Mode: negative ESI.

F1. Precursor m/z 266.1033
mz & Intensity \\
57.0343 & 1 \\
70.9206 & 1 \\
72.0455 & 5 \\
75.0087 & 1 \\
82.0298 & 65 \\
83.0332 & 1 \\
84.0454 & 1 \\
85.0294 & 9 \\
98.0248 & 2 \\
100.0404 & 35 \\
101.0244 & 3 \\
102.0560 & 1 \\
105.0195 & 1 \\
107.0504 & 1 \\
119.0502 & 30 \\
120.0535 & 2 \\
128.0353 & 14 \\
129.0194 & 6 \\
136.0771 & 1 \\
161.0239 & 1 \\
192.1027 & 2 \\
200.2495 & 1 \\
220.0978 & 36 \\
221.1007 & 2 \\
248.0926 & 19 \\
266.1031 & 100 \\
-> Ion formula C13H16NO5-; adduct and structure open. (p = 1.00). Energy setting: 27.5.
Peak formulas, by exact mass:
  72.0455 C3H6NO-
  82.0298 C4H4NO-
  85.0294 C4H5O2-
  100.0404 C4H6NO2-
  101.0244 C4H5O3-
  119.0502 C8H7O-
  128.0353 C5H6NO3-
  129.0194 C5H5O4-
  220.0978 C12H14NO3-
  266.1031 C13H16NO5- (precursor)

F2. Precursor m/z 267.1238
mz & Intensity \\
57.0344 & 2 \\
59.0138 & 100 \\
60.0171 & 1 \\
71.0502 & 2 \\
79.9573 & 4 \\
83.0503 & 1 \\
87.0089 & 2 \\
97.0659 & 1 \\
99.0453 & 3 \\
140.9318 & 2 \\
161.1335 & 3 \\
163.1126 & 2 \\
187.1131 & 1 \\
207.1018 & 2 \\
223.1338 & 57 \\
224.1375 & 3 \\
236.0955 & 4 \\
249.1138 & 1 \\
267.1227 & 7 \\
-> Ion C14H19O5-, likely [M-H]- of C14H20O5; structure open. (p = 0.98). Energy setting: 27.5.
Peak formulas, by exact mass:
  59.0138 C2H3O2-
  223.1338 C13H19O3-
  267.1227 C14H19O5- (precursor)

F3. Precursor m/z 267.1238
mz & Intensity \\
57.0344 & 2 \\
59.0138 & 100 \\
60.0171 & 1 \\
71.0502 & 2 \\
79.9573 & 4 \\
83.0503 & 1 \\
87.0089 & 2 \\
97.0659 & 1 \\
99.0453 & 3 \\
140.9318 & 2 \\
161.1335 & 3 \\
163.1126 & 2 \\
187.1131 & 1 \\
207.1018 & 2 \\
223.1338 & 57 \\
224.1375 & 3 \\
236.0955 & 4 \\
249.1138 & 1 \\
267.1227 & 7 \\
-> Ion C14H19O5-, likely [M-H]- of C14H20O5; structure open. (p = 0.98). Energy setting: 27.5.
Peak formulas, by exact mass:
  59.0138 C2H3O2-
  223.1338 C13H19O3-
  267.1227 C14H19O5- (precursor)

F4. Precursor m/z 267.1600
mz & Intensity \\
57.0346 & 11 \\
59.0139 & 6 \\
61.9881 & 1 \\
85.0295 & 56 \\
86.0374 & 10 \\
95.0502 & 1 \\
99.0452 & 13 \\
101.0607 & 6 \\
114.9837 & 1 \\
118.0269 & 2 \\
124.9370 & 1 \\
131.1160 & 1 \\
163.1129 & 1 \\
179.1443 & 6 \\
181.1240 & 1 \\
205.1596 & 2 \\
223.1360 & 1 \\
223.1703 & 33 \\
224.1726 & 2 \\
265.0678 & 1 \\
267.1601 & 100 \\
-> Ion C15H23O4-, likely [M-H]- of C15H24O4; structure open. (p = 0.99). Energy setting: 27.5.
Peak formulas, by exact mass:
  57.0346 C3H5O-
  59.0139 C2H3O2-
  85.0295 C4H5O2-
  99.0452 C5H7O2-
  101.0607 C5H9O2-
  179.1443 C12H19O-
  223.1703 C14H23O2-
  267.1601 C15H23O4- (precursor)

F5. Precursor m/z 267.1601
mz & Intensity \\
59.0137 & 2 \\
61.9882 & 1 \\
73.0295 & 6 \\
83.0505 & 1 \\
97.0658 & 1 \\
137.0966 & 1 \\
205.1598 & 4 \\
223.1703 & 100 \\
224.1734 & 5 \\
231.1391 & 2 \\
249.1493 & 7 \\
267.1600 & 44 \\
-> Ion C15H23O4-, likely [M-H]- of C15H24O4; structure open. (p = 0.99). Energy setting: 27.5.
Peak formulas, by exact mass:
  73.0295 C3H5O2-
  205.1598 C14H21O-
  223.1703 C14H23O2-
  267.1600 C15H23O4- (precursor)

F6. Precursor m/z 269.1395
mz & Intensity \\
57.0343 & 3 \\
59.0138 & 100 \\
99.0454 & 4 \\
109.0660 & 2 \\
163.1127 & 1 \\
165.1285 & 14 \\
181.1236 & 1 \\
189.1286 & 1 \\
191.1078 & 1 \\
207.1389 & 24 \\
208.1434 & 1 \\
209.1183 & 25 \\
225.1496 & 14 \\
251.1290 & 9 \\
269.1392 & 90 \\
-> Ion formula C14H21O5-; adduct and structure open. (p = 1.00). Energy setting: 27.5.
Peak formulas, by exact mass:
  59.0138 C2H3O2-
  165.1285 C11H17O-
  207.1389 C13H19O2-
  209.1183 C12H17O3-
  225.1496 C13H21O3-
  251.1290 C14H19O4-
  269.1392 C14H21O5- (precursor)

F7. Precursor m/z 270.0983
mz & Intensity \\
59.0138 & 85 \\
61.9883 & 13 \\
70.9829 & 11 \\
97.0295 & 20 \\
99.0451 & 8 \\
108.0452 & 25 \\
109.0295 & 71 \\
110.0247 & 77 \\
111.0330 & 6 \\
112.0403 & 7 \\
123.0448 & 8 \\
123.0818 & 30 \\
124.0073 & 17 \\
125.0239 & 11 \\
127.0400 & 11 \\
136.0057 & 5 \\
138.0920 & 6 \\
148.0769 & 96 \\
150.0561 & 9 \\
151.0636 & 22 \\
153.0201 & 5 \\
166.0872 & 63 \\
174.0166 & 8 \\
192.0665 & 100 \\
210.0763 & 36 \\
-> Ion formula C12H16NO6-; adduct and structure open. (p = 0.95). Energy setting: 27.5.
Peak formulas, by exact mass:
  59.0138 C2H3O2-
  97.0295 C5H5O2-
  99.0451 C5H7O2-
  108.0452 C6H6NO-
  109.0295 C6H5O2-
  110.0247 C5H4NO2-
  112.0403 C5H6NO2-
  123.0448 C7H7O2-
  123.0818 C8H11O-
  125.0239 C6H5O3-
  127.0400 C6H7O3-
  138.0920 C8H12NO-
  148.0769 C9H10NO-
  150.0561 C8H8NO2-
  151.0636 C8H9NO2-•
  153.0201 C7H5O4-
  166.0872 C9H12NO2-
  192.0665 C10H10NO3-

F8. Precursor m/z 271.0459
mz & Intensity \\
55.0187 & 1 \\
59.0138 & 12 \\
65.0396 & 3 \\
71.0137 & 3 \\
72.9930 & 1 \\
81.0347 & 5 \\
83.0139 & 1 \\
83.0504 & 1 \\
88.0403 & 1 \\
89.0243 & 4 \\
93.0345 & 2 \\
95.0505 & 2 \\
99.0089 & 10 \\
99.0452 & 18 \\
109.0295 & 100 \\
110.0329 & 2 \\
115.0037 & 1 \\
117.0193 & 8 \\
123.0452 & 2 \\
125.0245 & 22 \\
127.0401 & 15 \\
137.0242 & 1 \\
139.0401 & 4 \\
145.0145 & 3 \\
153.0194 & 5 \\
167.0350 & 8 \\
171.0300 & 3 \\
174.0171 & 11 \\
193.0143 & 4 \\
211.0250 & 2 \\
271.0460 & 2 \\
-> Ion C11H11O8-, likely [M-H]- of C11H12O8; structure open. (p = 0.96). Energy setting: 27.5.
Peak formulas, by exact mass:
  59.0138 C2H3O2-
  81.0347 C5H5O-
  89.0243 C3H5O3-
  99.0089 C4H3O3-
  99.0452 C5H7O2-
  109.0295 C6H5O2-
  117.0193 C4H5O4-
  125.0245 C6H5O3-
  127.0401 C6H7O3-
  153.0194 C7H5O4-
  167.0350 C8H7O4-
  174.0171 C6H6O6-•
  271.0460 C11H11O8- (precursor)

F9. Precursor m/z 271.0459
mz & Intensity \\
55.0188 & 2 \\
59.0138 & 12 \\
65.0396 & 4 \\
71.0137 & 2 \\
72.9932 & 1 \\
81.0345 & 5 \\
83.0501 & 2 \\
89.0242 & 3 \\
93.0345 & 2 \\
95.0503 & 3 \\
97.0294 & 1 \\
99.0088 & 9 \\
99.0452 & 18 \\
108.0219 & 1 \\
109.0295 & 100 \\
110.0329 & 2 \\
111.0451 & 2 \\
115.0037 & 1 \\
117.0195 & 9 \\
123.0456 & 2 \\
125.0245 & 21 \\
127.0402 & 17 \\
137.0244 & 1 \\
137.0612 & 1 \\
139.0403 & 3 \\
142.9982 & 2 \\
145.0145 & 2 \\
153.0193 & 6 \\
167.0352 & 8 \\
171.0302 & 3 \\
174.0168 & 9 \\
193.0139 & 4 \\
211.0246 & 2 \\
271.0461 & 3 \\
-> Ion C11H11O8-, likely [M-H]- of C11H12O8; structure open. (p = 0.96). Energy setting: 27.5.
Peak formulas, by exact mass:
  59.0138 C2H3O2-
  81.0345 C5H5O-
  99.0088 C4H3O3-
  99.0452 C5H7O2-
  109.0295 C6H5O2-
  117.0195 C4H5O4-
  125.0245 C6H5O3-
  127.0402 C6H7O3-
  153.0193 C7H5O4-
  167.0352 C8H7O4-
  271.0461 C11H11O8- (precursor)

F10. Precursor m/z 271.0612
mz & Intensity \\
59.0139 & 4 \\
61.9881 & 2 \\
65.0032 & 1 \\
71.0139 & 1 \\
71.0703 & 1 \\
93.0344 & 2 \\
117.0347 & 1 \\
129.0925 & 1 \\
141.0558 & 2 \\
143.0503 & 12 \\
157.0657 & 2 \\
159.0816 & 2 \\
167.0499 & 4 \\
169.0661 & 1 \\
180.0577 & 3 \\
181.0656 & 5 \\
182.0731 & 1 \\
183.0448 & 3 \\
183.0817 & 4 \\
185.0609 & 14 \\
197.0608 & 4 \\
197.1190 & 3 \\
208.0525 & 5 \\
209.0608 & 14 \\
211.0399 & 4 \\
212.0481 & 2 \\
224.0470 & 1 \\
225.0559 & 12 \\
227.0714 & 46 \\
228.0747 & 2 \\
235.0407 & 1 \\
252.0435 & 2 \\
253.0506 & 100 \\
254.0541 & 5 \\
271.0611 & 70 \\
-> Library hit: Thunberginol c; C15H12O5; [M-H]-; c1(O)ccc(C2Cc3cc(O)cc(O)c3C(=O)O2)cc1. Regioisomers cannot be ruled out by MS2. Compound class: Benzene and substituted derivatives. Energy setting: 27.5.
Peak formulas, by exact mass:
  65.0032 C4HO-
  93.0344 C6H5O- (*c1ccc(O)cc1)
  117.0347 C8H5O-
  143.0503 C10H7O-
  157.0657 C11H9O-
  167.0499 C12H7O-
  169.0661 C12H9O-
  181.0656 C13H9O-
  183.0448 C12H7O2-
  183.0817 C13H11O-
  185.0609 C12H9O2-
  197.0608 C13H9O2-
  209.0608 C14H9O2-
  211.0399 C13H7O3-
  225.0559 C14H9O3-
  227.0714 C14H11O3-
  253.0506 C15H9O4-
  271.0611 C15H11O5- (precursor)

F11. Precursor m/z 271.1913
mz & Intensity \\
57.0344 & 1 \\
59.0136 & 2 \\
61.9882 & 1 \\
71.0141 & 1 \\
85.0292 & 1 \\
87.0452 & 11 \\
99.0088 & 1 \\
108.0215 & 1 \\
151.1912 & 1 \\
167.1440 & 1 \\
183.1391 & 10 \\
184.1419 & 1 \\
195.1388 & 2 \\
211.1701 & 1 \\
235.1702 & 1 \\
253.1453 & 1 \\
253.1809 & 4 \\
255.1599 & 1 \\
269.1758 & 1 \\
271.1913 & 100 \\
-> Ion formula C15H27O4-; adduct and structure open. (p = 1.00). Energy setting: 27.5.
Peak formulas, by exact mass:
  57.0344 C3H5O-
  59.0136 C2H3O2-
  71.0141 C3H3O2-
  85.0292 C4H5O2-
  87.0452 C4H7O2-
  99.0088 C4H3O3-
  108.0215 C6H4O2-•
  167.1440 C11H19O-
  183.1391 C11H19O2-
  195.1388 C12H19O2-
  211.1701 C13H23O2-
  235.1702 C15H23O2-
  253.1809 C15H25O3-
  271.1913 C15H27O4- (precursor)

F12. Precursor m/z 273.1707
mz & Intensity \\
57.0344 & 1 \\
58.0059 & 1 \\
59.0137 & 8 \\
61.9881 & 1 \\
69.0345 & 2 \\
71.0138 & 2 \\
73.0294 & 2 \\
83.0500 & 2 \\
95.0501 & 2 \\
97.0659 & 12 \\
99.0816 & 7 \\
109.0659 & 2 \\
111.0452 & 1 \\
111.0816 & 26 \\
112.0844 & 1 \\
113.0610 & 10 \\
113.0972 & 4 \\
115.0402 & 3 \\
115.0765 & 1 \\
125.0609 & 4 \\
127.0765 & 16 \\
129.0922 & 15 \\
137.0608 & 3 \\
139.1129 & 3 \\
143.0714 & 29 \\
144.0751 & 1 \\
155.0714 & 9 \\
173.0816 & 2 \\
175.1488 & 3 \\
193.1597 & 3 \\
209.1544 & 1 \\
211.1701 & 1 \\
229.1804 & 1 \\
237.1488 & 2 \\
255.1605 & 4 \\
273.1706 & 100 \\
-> Ion formula C14H25O5-; adduct and structure open. Class: Fatty Acyls. (p = 1.00). Energy setting: 27.5.
Peak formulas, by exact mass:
  57.0344 C3H5O-
  59.0137 C2H3O2-
  69.0345 C4H5O-
  71.0138 C3H3O2-
  73.0294 C3H5O2-
  83.0500 C5H7O-
  95.0501 C6H7O-
  97.0659 C6H9O-
  99.0816 C6H11O-
  109.0659 C7H9O-
  111.0816 C7H11O-
  113.0610 C6H9O2-
  113.0972 C7H13O-
  115.0402 C5H7O3-
  115.0765 C6H11O2-
  125.0609 C7H9O2-
  127.0765 C7H11O2-
  129.0922 C7H13O2-
  137.0608 C8H9O2-
  139.1129 C9H15O-
  143.0714 C7H11O3-
  155.0714 C8H11O3-
  173.0816 C8H13O4-
  193.1597 C13H21O-
  211.1701 C13H23O2-
  255.1605 C14H23O4-
  273.1706 C14H25O5- (precursor)

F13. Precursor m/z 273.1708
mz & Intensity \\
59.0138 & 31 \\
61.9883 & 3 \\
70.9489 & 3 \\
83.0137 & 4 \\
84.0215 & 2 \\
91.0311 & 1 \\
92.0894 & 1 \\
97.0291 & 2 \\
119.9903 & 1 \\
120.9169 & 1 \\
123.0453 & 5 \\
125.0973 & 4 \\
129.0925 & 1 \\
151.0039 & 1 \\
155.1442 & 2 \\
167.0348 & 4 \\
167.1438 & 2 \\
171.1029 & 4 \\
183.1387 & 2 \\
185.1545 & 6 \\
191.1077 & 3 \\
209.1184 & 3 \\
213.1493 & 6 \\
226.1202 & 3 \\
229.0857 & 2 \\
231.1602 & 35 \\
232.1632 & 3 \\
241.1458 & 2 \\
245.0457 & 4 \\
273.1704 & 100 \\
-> Ion formula C14H25O5-; adduct and structure open. (p = 0.98). Energy setting: 27.5.
Peak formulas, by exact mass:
  59.0138 C2H3O2-
  83.0137 C4H3O2-
  97.0291 C5H5O2-
  123.0453 C7H7O2-
  125.0973 C8H13O-
  155.1442 C10H19O-
  167.1438 C11H19O-
  171.1029 C9H15O3-
  183.1387 C11H19O2-
  185.1545 C11H21O2-
  191.1077 C12H15O2-
  209.1184 C12H17O3-
  231.1602 C12H23O4-
  241.1458 C13H21O4-
  273.1704 C14H25O5- (precursor)

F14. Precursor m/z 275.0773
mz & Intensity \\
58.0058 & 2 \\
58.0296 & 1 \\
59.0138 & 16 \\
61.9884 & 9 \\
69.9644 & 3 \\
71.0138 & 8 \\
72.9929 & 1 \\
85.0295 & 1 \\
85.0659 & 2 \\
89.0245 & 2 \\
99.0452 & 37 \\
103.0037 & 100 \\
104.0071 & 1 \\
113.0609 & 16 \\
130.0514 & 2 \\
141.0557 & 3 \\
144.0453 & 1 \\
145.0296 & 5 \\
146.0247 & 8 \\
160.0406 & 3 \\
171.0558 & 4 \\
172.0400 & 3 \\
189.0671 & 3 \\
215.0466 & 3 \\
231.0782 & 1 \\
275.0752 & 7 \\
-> Ion C11H15O8-, likely [M-H]- of C11H16O8; structure open. (p = 0.82). Energy setting: 27.5.
Ranked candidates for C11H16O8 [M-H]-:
  CC(C)=CC(=O)OC1OC(C(=O)O)C(O)C(O)C1O, p=0.09
  CC=C(C)C(=O)OC1OC(C(=O)O)C(O)C(O)C1O, p=0.04
  none of these, p=0.87
Peak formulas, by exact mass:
  59.0138 C2H3O2-
  71.0138 C3H3O2-
  99.0452 C5H7O2-
  103.0037 C3H3O4-
  113.0609 C6H9O2-
  145.0296 C9H5O2-
  275.0752 C11H15O8- (precursor)

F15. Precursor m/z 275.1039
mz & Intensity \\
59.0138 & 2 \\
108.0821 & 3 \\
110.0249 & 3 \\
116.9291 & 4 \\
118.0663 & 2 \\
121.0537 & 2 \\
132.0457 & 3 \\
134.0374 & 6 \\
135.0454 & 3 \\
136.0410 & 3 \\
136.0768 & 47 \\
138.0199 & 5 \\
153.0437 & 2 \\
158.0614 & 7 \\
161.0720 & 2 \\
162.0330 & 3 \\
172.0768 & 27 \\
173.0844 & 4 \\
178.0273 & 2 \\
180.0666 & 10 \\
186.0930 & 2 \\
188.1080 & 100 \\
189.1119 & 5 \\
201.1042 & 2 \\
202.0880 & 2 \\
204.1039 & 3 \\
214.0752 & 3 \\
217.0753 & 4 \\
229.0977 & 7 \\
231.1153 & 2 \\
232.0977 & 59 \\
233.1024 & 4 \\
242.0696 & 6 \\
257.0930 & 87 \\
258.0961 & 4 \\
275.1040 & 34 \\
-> Ion formula C14H15N2O4-; adduct and structure open. (p = 0.99). Energy setting: 27.5.
Peak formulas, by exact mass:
  136.0768 C8H10NO-
  138.0199 C6H4NO3-
  158.0614 C10H8NO-
  172.0768 C11H10NO-
  180.0666 C9H10NO3-
  188.1080 C12H14NO-
  257.0930 C14H13N2O3-
  275.1040 C14H15N2O4- (precursor)

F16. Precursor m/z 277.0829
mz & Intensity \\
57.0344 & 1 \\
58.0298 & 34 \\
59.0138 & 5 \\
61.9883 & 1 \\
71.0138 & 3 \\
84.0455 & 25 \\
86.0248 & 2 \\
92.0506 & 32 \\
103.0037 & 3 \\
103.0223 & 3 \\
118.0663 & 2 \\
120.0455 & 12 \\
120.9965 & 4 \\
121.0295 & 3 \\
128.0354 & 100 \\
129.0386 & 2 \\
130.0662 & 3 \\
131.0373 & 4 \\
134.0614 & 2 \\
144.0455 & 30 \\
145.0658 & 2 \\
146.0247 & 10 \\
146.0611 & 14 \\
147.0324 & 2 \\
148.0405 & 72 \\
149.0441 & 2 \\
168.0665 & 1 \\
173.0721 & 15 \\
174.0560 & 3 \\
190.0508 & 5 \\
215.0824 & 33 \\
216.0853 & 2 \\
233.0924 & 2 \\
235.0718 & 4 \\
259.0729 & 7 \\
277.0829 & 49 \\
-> Ion formula C13H13N2O5-; adduct and structure open. (p = 0.99). Energy setting: 27.5.
Peak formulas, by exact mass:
  58.0298 C2H4NO-
  59.0138 C2H3O2-
  84.0455 C4H6NO-
  92.0506 C6H6N-
  120.0455 C7H6NO-
  128.0354 C5H6NO3-
  144.0455 C9H6NO-
  146.0611 C9H8NO-
  148.0405 C8H6NO2-
  173.0721 C10H9N2O-
  190.0508 C10H8NO3-
  215.0824 C12H11N2O2-
  259.0729 C13H11N2O4-
  277.0829 C13H13N2O5- (precursor)

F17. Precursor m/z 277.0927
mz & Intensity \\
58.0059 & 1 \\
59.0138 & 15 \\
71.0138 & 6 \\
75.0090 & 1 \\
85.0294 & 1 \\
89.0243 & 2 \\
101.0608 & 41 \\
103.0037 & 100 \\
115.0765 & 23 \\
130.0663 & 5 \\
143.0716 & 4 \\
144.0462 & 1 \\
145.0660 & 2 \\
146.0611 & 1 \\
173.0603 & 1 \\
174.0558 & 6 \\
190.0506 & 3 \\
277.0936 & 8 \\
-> Best ion formula, uncertain: C11H17O8-. (p = 0.87). Energy setting: 27.5.
Ranked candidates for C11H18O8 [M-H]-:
  Isovalerylglucuronide, CC(C)CC(=O)OC1OC(C(=O)O)C(O)C(O)C1O, p=0.17
  CC(C)(C)C(=O)OC1OC(C(=O)O)C(O)C(O)C1O (in silico), p=0.05
  none of these, p=0.78
Peak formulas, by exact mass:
  59.0138 C2H3O2-
  71.0138 C3H3O2-
  101.0608 C5H9O2-
  103.0037 C3H3O4-
  115.0765 C6H11O2-
  277.0936 C11H17O8- (precursor)

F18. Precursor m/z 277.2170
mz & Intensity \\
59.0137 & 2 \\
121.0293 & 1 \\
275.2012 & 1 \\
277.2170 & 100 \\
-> Ion formula C18H29O2-; adduct and structure open. (p = 0.99). Energy setting: 27.5.
Peak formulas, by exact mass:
  59.0137 C2H3O2-
  121.0293 C7H5O2-
  277.2170 C18H29O2- (precursor)

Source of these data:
Organism listed for the study: Sedum alfredii
Instrument: Q Exactive
Study: Reference metabolome of Sedum alfredii, several tissues, redundant spectra removed
